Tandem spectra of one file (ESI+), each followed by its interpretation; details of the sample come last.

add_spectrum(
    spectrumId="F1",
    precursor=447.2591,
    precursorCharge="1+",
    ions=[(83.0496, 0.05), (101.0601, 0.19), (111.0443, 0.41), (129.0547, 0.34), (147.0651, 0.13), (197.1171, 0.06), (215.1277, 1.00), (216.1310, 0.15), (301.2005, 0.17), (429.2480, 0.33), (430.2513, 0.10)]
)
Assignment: Ion C22H39O9+, likely [M+H]+ of C22H38O9; structure open. Likely class: Carboxylic acids and derivatives. Retention 267 s.
Peaks:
  83.0496 C5H7O+
  101.0601 C5H9O2+
  111.0443 C6H7O2+
  129.0547 C6H9O3+
  147.0651 C6H11O4+
  197.1171 C11H17O3+
  215.1277 C11H19O4+
  301.2005 C16H29O5+
  429.2480 C22H37O8+ loss of H2O

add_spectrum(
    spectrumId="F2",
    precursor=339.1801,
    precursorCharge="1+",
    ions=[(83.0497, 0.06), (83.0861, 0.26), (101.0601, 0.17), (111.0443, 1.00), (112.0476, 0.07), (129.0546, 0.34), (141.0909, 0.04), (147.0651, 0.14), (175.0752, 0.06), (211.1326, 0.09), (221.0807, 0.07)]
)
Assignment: Tentative composition C18H27O6+. Retention 236 s.
Peaks:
  83.0497 C5H7O+
  83.0861 C6H11+
  101.0601 C5H9O2+
  111.0443 C6H7O2+
  129.0546 C6H9O3+
  141.0909 C8H13O2+
  147.0651 C6H11O4+
  175.0752 C11H11O2+
  211.1326 C12H19O3+
  221.0807 C12H13O4+

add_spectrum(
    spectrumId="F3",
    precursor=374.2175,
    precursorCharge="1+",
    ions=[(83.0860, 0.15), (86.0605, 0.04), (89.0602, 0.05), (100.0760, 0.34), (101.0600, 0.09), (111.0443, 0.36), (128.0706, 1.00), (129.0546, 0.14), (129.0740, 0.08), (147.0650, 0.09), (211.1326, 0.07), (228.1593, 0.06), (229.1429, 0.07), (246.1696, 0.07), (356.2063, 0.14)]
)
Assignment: C18H32NO7+ fits the precursor and fragments; [M+H]+ of C18H31NO7. Structure not assigned. Retention 213 s.
Peaks:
  83.0860 C6H11+
  86.0605 C4H8NO+
  89.0602 C4H9O2+
  100.0760 C5H10NO+
  101.0600 C5H9O2+
  111.0443 C6H7O2+
  128.0706 C6H10NO2+
  129.0546 C6H9O3+
  147.0650 C6H11O4+
  211.1326 C12H19O3+
  228.1593 C12H22NO3+
  229.1429 C12H21O4+
  246.1696 C12H24NO4+
  356.2063 C18H30NO6+ loss of H2O

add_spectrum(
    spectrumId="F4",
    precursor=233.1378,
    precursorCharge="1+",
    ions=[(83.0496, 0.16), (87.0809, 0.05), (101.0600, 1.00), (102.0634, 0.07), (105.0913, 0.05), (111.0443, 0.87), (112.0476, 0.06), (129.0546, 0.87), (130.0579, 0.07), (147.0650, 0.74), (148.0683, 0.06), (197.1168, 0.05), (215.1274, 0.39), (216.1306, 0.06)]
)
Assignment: Ion C11H21O5+, likely [M+H]+ of C11H20O5; structure open. Likely class: Hydroxy acids and derivatives. Retention 224 s.
Chance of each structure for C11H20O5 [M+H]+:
  neopentyl glycol adipate, CC(C)(CO)COC(=O)CCCCC(=O)O (0.31)
  6-(3-hydroxypentoxy)-6-oxohexanoic acid, CCC(O)CCOC(=O)CCCCC(=O)O (0.04)
  something else (0.65)
Peaks:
  83.0496 C5H7O+
  87.0809 C5H11O+
  101.0600 C5H9O2+
  105.0913 C5H13O2+
  111.0443 C6H7O2+
  129.0546 C6H9O3+
  147.0650 C6H11O4+ loss of C5H10O
  197.1168 C11H17O3+ loss of 2 H2O
  215.1274 C11H19O4+ loss of H2O

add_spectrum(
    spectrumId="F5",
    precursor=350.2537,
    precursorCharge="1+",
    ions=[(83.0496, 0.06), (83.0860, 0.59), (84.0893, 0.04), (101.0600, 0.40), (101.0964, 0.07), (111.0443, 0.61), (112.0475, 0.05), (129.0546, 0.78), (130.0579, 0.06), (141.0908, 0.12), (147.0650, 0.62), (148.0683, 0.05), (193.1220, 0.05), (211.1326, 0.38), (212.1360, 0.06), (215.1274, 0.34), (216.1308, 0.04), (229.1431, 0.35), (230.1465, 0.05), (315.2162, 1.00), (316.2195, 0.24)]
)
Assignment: Ion C17H36NO6+, likely [M+NH4]+ of C17H32O6; structure open. Likely class: Fatty Acyls. Retention 232 s.
Peaks:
  83.0496 C5H7O+
  83.0860 C6H11+
  101.0600 C5H9O2+
  101.0964 C6H13O+
  111.0443 C6H7O2+
  129.0546 C6H9O3+
  141.0908 C8H13O2+
  147.0650 C6H11O4+
  315.2162 C17H31O5+ loss of H2O + NH3

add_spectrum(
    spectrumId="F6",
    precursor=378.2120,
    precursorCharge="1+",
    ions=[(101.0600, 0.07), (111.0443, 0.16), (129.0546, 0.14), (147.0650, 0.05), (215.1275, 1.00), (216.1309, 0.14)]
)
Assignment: Ion C17H32NO8+, likely [M+NH4]+ of C17H28O8; structure open. Likely class: Carboxylic acids and derivatives. Retention 224 s.
Chance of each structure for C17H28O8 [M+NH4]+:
  CC(C)(COC(=O)CCCCC(=O)O)COC(=O)CCCCC(=O)O (0.48)
  6-[5-(5-carboxypentanoyloxy)pentoxy]-6-oxohexanoic acid, O=C(O)CCCCC(=O)OCCCCCOC(=O)CCCCC(=O)O (0.11)
  6-[3-(5-carboxypentanoyloxy)pentoxy]-6-oxohexanoic acid, CCC(CCOC(=O)CCCCC(=O)O)OC(=O)CCCCC(=O)O (0.06)
  6-[4-(5-carboxypentanoyloxy)pentoxy]-6-oxohexanoic acid, CC(CCCOC(=O)CCCCC(=O)O)OC(=O)CCCCC(=O)O (0.05)
  6-[2-(5-carboxypentanoyloxy)pentoxy]-6-oxohexanoic acid, CCCC(COC(=O)CCCCC(=O)O)OC(=O)CCCCC(=O)O (0.04)
  something else (0.26)
Peaks:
  101.0600 C5H9O2+
  111.0443 C6H7O2+
  129.0546 C6H9O3+
  147.0650 C6H11O4+
  215.1275 C11H19O4+

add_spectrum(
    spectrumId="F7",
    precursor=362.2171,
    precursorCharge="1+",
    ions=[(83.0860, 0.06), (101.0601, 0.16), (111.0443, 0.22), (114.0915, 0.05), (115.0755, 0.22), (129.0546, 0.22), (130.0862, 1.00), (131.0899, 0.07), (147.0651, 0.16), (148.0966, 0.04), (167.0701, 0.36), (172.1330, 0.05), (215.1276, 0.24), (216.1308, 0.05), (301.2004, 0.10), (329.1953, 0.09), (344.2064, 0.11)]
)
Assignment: Ion C17H32NO7+, likely [M+H]+ of C17H31NO7; structure open. Retention 231 s.
Peaks:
  83.0860 C6H11+
  101.0601 C5H9O2+
  111.0443 C6H7O2+
  114.0915 C6H12NO+
  115.0755 C6H11O2+
  129.0546 C6H9O3+
  130.0862 C6H12NO2+
  147.0651 C6H11O4+
  148.0966 C6H14NO3+
  167.0701 C9H11O3+
  172.1330 C9H18NO2+
  215.1276 C11H19O4+
  344.2064 C17H30NO6+ loss of H2O

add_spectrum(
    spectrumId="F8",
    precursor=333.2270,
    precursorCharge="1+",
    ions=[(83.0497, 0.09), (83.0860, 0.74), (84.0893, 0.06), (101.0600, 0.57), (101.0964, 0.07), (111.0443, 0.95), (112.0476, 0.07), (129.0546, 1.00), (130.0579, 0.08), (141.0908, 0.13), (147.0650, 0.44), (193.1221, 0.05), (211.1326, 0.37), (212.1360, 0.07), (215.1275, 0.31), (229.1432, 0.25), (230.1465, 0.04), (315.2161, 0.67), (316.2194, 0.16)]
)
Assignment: Ion C17H33O6+, likely [M+H]+ of C17H32O6; structure open. Likely class: Fatty Acyls. Retention 232 s.
Peaks:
  83.0497 C5H7O+
  83.0860 C6H11+
  101.0600 C5H9O2+
  101.0964 C6H13O+
  111.0443 C6H7O2+
  129.0546 C6H9O3+
  141.0908 C8H13O2+
  147.0650 C6H11O4+
  215.1275 C11H19O4+
  229.1432 C12H21O4+

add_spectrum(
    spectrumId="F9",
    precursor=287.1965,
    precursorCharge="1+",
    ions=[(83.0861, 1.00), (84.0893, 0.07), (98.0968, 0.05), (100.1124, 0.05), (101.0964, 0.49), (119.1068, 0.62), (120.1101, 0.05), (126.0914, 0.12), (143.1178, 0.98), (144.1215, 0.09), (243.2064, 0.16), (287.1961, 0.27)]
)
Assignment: Tentative composition C14H27N2O4+. Retention 222 s.
Peaks:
  83.0861 C6H11+
  98.0968 C6H12N+
  100.1124 C6H14N+
  101.0964 C6H13O+
  119.1068 C6H15O2+
  126.0914 C7H12NO+
  143.1178 C7H15N2O+
  243.2064 C13H27N2O2+ loss of CO2
  287.1961 C14H27N2O4+ (precursor)

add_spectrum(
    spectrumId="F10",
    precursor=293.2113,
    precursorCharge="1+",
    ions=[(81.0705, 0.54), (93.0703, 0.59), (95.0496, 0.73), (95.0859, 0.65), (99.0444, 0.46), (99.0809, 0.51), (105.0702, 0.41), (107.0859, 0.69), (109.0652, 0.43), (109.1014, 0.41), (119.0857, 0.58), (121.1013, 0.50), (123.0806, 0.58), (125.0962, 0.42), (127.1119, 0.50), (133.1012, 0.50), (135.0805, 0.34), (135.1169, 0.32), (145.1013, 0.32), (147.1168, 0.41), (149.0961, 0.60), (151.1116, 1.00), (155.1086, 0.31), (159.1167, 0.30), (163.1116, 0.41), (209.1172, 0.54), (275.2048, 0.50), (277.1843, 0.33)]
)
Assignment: Unknown. Retention 247 s.

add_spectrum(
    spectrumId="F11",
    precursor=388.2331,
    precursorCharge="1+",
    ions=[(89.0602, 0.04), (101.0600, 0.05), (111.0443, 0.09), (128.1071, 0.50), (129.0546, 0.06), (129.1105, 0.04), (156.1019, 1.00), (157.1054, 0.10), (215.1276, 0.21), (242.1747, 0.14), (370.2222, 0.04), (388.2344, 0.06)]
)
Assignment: Tentative composition C19H34NO7+. Retention 225 s.
Peaks:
  89.0602 C4H9O2+
  101.0600 C5H9O2+
  111.0443 C6H7O2+
  128.1071 C7H14NO+
  129.0546 C6H9O3+
  156.1019 C8H14NO2+
  215.1276 C11H19O4+
  242.1747 C13H24NO3+
  370.2222 C19H32NO6+ loss of H2O
  388.2344 C19H34NO7+ (precursor)

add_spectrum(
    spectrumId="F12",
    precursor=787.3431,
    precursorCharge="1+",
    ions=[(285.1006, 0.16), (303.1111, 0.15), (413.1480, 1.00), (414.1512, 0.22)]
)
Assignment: No confident match or formula. Retention 238 s.

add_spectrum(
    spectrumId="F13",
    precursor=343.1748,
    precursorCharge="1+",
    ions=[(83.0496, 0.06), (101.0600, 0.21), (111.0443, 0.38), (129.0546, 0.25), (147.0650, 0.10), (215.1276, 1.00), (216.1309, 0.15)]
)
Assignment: The ion is C17H27O7+. Retention 224 s.
Peaks:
  83.0496 C5H7O+
  101.0600 C5H9O2+
  111.0443 C6H7O2+
  129.0546 C6H9O3+
  147.0650 C6H11O4+
  215.1276 C11H19O4+

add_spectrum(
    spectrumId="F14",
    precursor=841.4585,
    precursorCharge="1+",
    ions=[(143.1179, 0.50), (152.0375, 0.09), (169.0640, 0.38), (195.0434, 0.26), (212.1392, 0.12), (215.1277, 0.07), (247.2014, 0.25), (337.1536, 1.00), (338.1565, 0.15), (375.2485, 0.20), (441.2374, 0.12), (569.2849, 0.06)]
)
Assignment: Unknown. Retention 225 s.

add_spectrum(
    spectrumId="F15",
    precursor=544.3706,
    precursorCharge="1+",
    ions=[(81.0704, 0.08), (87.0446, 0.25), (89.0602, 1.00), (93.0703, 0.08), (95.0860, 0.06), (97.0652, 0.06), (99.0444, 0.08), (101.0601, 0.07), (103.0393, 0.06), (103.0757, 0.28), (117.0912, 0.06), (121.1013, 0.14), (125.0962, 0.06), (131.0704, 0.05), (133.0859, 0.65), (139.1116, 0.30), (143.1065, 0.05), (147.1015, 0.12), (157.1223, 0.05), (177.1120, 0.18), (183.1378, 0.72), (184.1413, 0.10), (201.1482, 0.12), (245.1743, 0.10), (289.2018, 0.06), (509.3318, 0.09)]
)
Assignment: Ion C25H54NO11+, likely [M+NH4]+ of C25H50O11; structure open. Retention 217 s.
Peaks:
  81.0704 C6H9+
  87.0446 C4H7O2+
  89.0602 C4H9O2+
  93.0703 C7H9+
  95.0860 C7H11+
  97.0652 C6H9O+
  99.0444 C5H7O2+
  101.0601 C5H9O2+
  103.0393 C4H7O3+
  103.0757 C5H11O2+
  117.0912 C6H13O2+
  121.1013 C9H13+
  125.0962 C8H13O+
  131.0704 C6H11O3+
  139.1116 C9H15O+
  143.1065 C8H15O2+
  147.1015 C7H15O3+
  157.1223 C9H17O2+
  183.1378 C11H19O2+
  201.1482 C11H21O3+
  245.1743 C13H25O4+
  289.2018 C15H29O5+
  509.3318 C25H49O10+ loss of H2O + NH3

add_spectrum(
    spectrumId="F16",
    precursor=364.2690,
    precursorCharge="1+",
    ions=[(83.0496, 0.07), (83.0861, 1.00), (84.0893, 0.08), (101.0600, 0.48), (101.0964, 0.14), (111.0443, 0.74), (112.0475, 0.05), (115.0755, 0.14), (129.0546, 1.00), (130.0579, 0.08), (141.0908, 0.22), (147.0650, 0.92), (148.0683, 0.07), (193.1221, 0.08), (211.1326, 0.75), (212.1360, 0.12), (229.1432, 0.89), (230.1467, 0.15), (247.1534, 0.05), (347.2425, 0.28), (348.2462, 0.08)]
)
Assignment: Ion C18H38NO6+, likely [M+NH4]+ of C18H34O6; structure open. Retention 238 s.
Chance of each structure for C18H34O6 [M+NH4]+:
  bis(6-hydroxyhexyl) hexanedioate, O=C(CCCCC(=O)OCCCCCCO)OCCCCCCO (0.26)
  something else (0.74)
Peaks:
  83.0496 C5H7O+
  83.0861 C6H11+
  101.0600 C5H9O2+
  101.0964 C6H13O+
  111.0443 C6H7O2+
  115.0755 C6H11O2+
  129.0546 C6H9O3+
  141.0908 C8H13O2+
  147.0650 C6H11O4+
  193.1221 C12H17O2+
  347.2425 C18H35O6+ loss of NH3

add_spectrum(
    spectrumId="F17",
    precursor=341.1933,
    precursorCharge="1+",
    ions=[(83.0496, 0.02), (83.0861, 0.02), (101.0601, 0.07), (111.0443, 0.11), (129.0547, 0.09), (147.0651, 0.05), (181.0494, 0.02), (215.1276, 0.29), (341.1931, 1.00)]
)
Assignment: Ion C16H30NaO6+, likely [M+Na]+ of C16H30O6; structure open. Likely class: Fatty Acyls. Another ion of the same compound would help confirm this. Retention 227 s.
Peaks:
  83.0496 C5H7O+
  83.0861 C6H11+
  101.0601 C5H9O2+
  111.0443 C6H7O2+
  129.0547 C6H9O3+
  147.0651 C6H11O4+
  215.1276 C11H19O4+
  341.1931 C16H30NaO6+ (precursor)

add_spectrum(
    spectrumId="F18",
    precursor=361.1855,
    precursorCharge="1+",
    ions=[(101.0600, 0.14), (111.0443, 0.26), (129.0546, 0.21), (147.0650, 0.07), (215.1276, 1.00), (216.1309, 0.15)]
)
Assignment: The ion is C17H29O8+. Likely class: Carboxylic acids and derivatives. Retention 224 s.
Peaks:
  101.0600 C5H9O2+
  111.0443 C6H7O2+
  129.0546 C6H9O3+
  147.0650 C6H11O4+
  215.1276 C11H19O4+

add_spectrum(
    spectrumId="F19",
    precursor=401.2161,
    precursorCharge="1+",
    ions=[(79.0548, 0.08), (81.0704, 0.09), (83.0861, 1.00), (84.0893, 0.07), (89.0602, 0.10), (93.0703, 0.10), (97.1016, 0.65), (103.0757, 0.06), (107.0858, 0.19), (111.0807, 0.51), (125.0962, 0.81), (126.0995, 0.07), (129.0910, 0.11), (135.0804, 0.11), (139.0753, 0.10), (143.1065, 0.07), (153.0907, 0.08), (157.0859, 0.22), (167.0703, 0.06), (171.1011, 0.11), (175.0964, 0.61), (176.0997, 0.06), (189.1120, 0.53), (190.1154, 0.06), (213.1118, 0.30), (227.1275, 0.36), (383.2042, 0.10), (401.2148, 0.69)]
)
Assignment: No confident match or formula. Retention 227 s.

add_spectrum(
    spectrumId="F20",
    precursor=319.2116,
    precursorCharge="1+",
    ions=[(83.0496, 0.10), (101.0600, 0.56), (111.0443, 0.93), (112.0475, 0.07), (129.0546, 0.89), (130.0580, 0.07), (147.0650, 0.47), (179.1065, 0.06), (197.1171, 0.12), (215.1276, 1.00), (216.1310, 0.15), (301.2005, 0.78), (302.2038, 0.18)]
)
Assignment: Ion C16H31O6+, likely [M+H]+ of C16H30O6; structure open. Likely class: Fatty Acyls. Retention 226 s.
Chance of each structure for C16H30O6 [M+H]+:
  bis(3-hydroxy-2,2-dimethylpropyl) hexanedioate, CC(C)(CO)COC(=O)CCCCC(=O)OCC(C)(C)CO (0.21)
  bis(5-hydroxypentyl) hexanedioate, O=C(CCCCC(=O)OCCCCCO)OCCCCCO (0.05)
  something else (0.74)
Peaks:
  83.0496 C5H7O+
  101.0600 C5H9O2+
  111.0443 C6H7O2+
  129.0546 C6H9O3+
  147.0650 C6H11O4+
  215.1276 C11H19O4+
  301.2005 C16H29O5+ loss of H2O

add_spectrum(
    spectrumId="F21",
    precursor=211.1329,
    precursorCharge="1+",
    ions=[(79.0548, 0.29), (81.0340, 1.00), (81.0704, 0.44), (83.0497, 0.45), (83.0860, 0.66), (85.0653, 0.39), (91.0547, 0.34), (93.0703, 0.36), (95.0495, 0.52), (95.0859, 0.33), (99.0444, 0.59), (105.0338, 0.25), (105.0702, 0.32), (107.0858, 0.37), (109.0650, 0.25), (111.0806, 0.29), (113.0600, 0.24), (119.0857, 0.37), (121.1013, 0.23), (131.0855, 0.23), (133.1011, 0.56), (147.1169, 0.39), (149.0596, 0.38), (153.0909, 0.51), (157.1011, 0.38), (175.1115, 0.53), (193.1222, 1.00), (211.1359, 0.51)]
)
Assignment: No confident match or formula. Retention 246 s.

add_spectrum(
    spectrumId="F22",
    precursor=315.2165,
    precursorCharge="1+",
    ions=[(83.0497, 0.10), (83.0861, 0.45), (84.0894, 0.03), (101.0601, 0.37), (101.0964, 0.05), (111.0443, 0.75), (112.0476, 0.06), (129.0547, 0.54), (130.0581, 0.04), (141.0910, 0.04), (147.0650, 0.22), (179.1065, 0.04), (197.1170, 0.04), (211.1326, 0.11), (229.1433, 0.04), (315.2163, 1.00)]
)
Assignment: The ion is C17H31O5+. Likely class: Fatty Acyls. Retention 232 s.
Peaks:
  83.0497 C5H7O+
  83.0861 C6H11+
  101.0601 C5H9O2+
  101.0964 C6H13O+
  111.0443 C6H7O2+
  129.0547 C6H9O3+
  141.0910 C8H13O2+
  147.0650 C6H11O4+
  197.1170 C11H17O3+
  211.1326 C12H19O3+
  229.1433 C12H21O4+ loss of C5H10O
  315.2163 C17H31O5+ (precursor)

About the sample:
Listed for the study as a whole: Homo sapiens, environmental samples
MS platform: Orbitrap (Q-Exactive)
Preparation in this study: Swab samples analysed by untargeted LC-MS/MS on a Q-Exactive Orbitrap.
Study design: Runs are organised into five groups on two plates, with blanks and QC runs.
Material: swab
Accession: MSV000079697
